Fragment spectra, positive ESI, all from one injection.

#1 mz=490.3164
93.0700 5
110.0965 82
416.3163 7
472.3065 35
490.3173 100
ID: Fragment formulas: 472.3065 C28H42NO5+, 110.0965 C7H12N+. The ion is C28H44NO6+. RT = 396 s

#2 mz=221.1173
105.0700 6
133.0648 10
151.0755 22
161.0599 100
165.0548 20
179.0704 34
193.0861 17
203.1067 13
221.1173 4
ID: Fragments: 179.0704 C10H11O3+, 165.0548 C9H9O3+, 161.0599 C10H9O2+, 151.0755 C9H11O2+. The ion is C13H17O3+. RT = 386 s

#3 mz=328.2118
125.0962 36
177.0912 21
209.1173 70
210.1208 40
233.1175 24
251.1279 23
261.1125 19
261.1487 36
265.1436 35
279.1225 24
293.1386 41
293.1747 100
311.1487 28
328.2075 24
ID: Main product ions: 293.1747 C17H25O4+, 209.1173 C12H17O3+, 125.0962 C8H13O+. Likely formula C17H26O5 ([M+NH4]+, ion C17H30NO5+). RT = 392 s

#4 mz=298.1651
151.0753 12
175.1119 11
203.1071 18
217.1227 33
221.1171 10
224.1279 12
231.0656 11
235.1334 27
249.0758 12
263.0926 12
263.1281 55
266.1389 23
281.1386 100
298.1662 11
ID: Main product ions: 281.1386 C15H21O5+, 263.1281 C15H19O4+, 235.1334 C14H19O3+, 217.1227 C14H17O2+. The ion is C15H24NO5+. RT = 374 s

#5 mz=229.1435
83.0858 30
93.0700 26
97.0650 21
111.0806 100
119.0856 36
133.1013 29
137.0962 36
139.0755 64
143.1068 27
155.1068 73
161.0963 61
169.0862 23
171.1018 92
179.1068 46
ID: Peaks explained: 171.1018 C9H15O3+, 111.0806 C7H11O+. Likely formula C12H20O4 ([M+H]+, ion C12H21O4+). RT = 386 s

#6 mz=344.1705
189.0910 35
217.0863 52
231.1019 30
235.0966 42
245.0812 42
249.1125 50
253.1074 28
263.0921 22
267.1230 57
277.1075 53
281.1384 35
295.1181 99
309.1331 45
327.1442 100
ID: Fragments: 327.1442 C16H23O7+, 295.1181 C15H19O6+, 277.1075 C15H17O5+, 267.1230 C14H19O5+, 249.1125 C14H17O4+, 217.0863 C13H13O3+. Likely formula C16H22O7 ([M+NH4]+, ion C16H26NO7+). RT = 373 s

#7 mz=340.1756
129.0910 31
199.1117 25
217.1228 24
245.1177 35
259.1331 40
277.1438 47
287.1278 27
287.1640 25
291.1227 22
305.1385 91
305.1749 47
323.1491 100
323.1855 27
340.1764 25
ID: The ion is C17H26NO6+. RT = 371 s

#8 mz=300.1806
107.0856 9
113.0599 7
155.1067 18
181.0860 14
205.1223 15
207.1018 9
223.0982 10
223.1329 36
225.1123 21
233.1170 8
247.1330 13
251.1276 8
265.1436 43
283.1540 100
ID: Assigned ions: 283.1540 C15H23O5+, 265.1436 C15H21O4+, 223.1329 C13H19O3+. Likely formula C15H22O5 ([M+NH4]+, ion C15H26NO5+). RT = 393 s

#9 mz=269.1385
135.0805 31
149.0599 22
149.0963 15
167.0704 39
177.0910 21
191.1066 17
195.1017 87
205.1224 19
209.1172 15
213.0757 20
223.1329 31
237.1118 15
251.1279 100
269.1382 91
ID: Fragment formulas: 251.1279 C14H19O4+, 223.1329 C13H19O3+, 195.1017 C11H15O3+, 167.0704 C9H11O3+. Likely formula C14H20O5 ([M+H]+, ion C14H21O5+). RT = 369 s

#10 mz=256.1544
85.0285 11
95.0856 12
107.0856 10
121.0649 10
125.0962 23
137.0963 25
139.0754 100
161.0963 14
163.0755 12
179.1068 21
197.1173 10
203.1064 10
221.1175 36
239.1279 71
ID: Fragment formulas: 239.1279 C13H19O4+, 221.1175 C13H17O3+, 139.0754 C8H11O2+, 137.0963 C9H13O+. Likely formula C13H18O4 ([M+NH4]+, ion C13H22NO4+). RT = 367 s

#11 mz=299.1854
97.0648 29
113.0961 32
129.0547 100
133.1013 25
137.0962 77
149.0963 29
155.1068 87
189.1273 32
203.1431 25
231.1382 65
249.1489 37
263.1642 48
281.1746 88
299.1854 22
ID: Peaks explained: 281.1746 C16H25O4+, 155.1068 C9H15O2+, 129.0547 C6H9O3+. Formula only (level 4): ion C16H27O5+; adduct uncertain. RT = 387 s

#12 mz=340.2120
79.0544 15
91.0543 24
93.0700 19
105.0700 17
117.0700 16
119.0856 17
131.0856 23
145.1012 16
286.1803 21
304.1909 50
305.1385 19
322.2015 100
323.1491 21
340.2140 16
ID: Peaks explained: 322.2015 C18H28NO4+, 304.1909 C18H26NO3+, 131.0856 C10H11+, 91.0543 C7H7+. The ion is C18H30NO5+. RT = 366 s

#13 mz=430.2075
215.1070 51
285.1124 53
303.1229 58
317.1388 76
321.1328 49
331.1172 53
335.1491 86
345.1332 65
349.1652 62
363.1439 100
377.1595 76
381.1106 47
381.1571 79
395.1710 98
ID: Fragments: 395.1710 C20H27O8+, 363.1439 C19H23O7+, 335.1491 C18H23O6+. Likely formula C20H28O9 ([M+NH4]+, ion C20H32NO9+). RT = 374 s

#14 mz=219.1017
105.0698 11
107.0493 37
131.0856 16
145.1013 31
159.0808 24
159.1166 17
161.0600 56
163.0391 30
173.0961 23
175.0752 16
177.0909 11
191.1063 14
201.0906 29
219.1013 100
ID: Fragments: 201.0906 C13H13O2+, 163.0391 C9H7O3+, 161.0600 C10H9O2+, 159.0808 C11H11O+, 145.1013 C11H13+, 107.0493 C7H7O+. The ion is C13H15O3+. RT = 398 s

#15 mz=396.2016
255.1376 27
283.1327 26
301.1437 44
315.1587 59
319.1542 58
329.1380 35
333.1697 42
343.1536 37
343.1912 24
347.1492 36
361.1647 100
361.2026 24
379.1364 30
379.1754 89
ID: Main product ions: 379.1754 C20H27O7+, 361.1647 C20H25O6+, 315.1587 C19H23O4+. Likely formula C20H26O7 ([M+NH4]+, ion C20H30NO7+). RT = 404 s

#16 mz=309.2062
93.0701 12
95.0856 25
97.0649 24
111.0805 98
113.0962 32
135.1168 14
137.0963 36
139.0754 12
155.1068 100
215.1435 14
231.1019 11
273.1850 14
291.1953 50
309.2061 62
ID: Fragments: 291.1953 C18H27O3+, 155.1068 C9H15O2+, 111.0805 C7H11O+. The ion is C18H29O4+. RT = 388 s

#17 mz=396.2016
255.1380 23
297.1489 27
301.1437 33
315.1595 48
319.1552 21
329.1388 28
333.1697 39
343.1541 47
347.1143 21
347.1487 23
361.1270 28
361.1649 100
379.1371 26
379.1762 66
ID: Assigned ions: 379.1762 C20H27O7+, 361.1649 C20H25O6+, 343.1541 C20H23O5+, 333.1697 C19H25O5+, 315.1595 C19H23O4+, 301.1437 C18H21O4+. Likely formula C20H26O7 ([M+NH4]+, ion C20H30NO7+). RT = 378 s

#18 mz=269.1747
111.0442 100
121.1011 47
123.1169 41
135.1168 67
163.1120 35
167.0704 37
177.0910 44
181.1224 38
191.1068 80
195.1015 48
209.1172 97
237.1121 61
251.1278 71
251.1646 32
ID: Fragments: 209.1172 C12H17O3+, 191.1068 C12H15O2+, 135.1168 C10H15+, 111.0442 C6H7O2+. The ion is C15H25O4+. RT = 392 s

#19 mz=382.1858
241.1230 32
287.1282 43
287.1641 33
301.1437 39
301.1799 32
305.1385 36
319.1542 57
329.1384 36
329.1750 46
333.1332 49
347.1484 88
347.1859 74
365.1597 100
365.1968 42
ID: Fragment formulas: 365.1597 C19H25O7+, 347.1484 C19H23O6+. The ion is C19H28NO7+. RT = 404 s

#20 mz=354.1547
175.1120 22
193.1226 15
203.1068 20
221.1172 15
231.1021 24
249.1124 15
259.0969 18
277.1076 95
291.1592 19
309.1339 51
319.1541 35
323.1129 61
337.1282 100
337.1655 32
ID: Peaks explained: 337.1282 C17H21O7+, 277.1076 C15H17O5+. Likely formula C17H20O7 ([M+NH4]+, ion C17H24NO7+). RT = 395 s

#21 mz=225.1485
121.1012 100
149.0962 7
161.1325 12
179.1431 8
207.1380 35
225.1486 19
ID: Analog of 2-Methyl-3-methoxy-4-phenylbutyric acid (COC(Cc1ccccc1)C(C)C(=O)O); mass difference +16.0313, +CH4. So [M+H]+ of C13H20O3. The link is tentative. RT = 393 s

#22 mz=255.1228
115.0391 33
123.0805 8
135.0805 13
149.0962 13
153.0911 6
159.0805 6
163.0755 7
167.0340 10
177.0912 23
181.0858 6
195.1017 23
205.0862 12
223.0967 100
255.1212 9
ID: Fragments: 223.0967 C12H15O4+, 195.1017 C11H15O3+, 177.0912 C11H13O2+, 149.0962 C10H13O+, 135.0805 C9H11O+, 115.0391 C5H7O3+. Likely formula C13H18O5 ([M+H]+, ion C13H19O5+). RT = 403 s

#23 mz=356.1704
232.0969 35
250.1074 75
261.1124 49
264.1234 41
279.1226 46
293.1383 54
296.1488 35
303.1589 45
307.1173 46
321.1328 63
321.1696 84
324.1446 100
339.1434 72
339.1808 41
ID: Main product ions: 324.1446 C16H22NO6+, 250.1074 C13H16NO4+. The ion is C17H26NO7+. RT = 390 s

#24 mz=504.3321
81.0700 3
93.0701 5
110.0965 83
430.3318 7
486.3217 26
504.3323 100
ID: Main product ions: 486.3217 C29H44NO5+, 430.3318 C27H44NO3+, 110.0965 C7H12N+, 93.0701 C7H9+. The ion is C29H46NO6+. RT = 402 s

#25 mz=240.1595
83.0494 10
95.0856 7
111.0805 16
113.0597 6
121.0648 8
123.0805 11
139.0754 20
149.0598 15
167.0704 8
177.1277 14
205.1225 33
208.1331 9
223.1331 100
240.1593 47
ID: Assigned ions: 223.1331 C13H19O3+, 205.1225 C13H17O2+, 177.1277 C12H17O+, 139.0754 C8H11O2+, 123.0805 C8H11O+, 111.0805 C7H11O+. The ion is C13H22NO3+. RT = 380 s

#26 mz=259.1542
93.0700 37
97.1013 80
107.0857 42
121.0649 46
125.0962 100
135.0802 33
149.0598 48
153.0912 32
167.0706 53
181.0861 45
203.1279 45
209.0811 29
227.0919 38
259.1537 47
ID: Main product ions: 203.1279 C10H19O4+, 125.0962 C8H13O+, 121.0649 C8H9O+, 97.1013 C7H13+. The ion is C13H23O5+. RT = 379 s.
Structure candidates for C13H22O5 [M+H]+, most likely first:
  O=C(O)CCCCCCCC(=O)OCC=CCO (in silico): 0.06
  10-(oxiran-2-ylmethoxy)-10-oxodecanoic acid, O=C(O)CCCCCCCCC(=O)OCC1CO1: 0.06
  none of these: 0.88

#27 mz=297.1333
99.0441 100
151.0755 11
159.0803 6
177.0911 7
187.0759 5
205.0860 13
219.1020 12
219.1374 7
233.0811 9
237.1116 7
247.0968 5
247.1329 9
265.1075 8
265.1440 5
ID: Main product ions: 265.1075 C14H17O5+, 233.0811 C13H13O4+, 219.1020 C13H15O3+, 205.0860 C12H13O3+, 151.0755 C9H11O2+, 99.0441 C5H7O2+. Likely formula C15H20O6 ([M+H]+, ion C15H21O6+). RT = 393 s.
Structure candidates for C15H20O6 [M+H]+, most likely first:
  dimethyl (2E,7E)-5,5-diacetylnona-2,7-dienedioate, COC(=O)C=CCC(CC=CC(=O)OC)(C(C)=O)C(C)=O: 0.06
  dimethyl 4,4-diacetyl-2,6-dimethylideneheptanedioate, C=C(CC(CC(=C)C(=O)OC)(C(C)=O)C(C)=O)C(=O)OC: 0.05
  none of these: 0.89

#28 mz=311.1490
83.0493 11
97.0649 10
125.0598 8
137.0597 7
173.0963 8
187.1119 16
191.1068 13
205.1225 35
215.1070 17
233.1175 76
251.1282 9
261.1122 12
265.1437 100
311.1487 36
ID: Fragments: 265.1437 C15H21O4+, 233.1175 C14H17O3+, 215.1070 C14H15O2+, 205.1225 C13H17O2+. Likely formula C16H22O6 ([M+H]+, ion C16H23O6+). RT = 373 s

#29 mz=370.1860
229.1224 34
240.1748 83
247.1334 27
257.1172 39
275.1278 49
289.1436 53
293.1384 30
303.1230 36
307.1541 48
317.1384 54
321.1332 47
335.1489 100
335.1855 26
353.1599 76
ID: Fragments: 335.1489 C18H23O6+, 240.1748 C17H22N+. The ion is C18H28NO7+. RT = 369 s

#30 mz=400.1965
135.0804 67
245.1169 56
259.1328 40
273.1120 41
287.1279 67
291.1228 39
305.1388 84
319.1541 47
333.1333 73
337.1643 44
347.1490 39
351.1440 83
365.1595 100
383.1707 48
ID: Fragment formulas: 365.1595 C19H25O7+, 351.1440 C18H23O7+, 333.1333 C18H21O6+, 305.1388 C17H21O5+. Likely formula C19H26O8 ([M+NH4]+, ion C19H30NO8+). RT = 401 s

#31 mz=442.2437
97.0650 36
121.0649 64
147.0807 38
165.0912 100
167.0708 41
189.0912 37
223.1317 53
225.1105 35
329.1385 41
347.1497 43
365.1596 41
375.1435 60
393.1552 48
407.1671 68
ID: Peaks explained: 347.1497 C19H23O6+, 165.0912 C10H13O2+, 121.0649 C8H9O+. Likely formula C22H32O8 ([M+NH4]+, ion C22H36NO8+). RT = 387 s

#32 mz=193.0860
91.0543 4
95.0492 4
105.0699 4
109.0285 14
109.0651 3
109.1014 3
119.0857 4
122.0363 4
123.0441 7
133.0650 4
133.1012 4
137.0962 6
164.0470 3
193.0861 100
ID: Fragments: 123.0441 C7H7O2+, 109.0285 C6H5O2+. The ion is C11H13O3+. RT = 374 s

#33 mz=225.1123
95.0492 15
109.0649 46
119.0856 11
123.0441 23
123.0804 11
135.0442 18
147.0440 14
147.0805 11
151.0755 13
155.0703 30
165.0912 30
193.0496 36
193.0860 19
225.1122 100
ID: Fragments: 193.0860 C11H13O3+, 165.0912 C10H13O2+, 155.0703 C8H11O3+, 135.0442 C8H7O2+, 123.0441 C7H7O2+, 109.0649 C7H9O+. The ion is C12H17O4+. RT = 379 s

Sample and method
Source given for the study: Ocean Environmental Samples
Instrument: Q Exactive
Method: Q Exactive LC-MS
Project: 220420 PlumesBlooms EnvMetabOrbi
Keywords: Ocean
Accession: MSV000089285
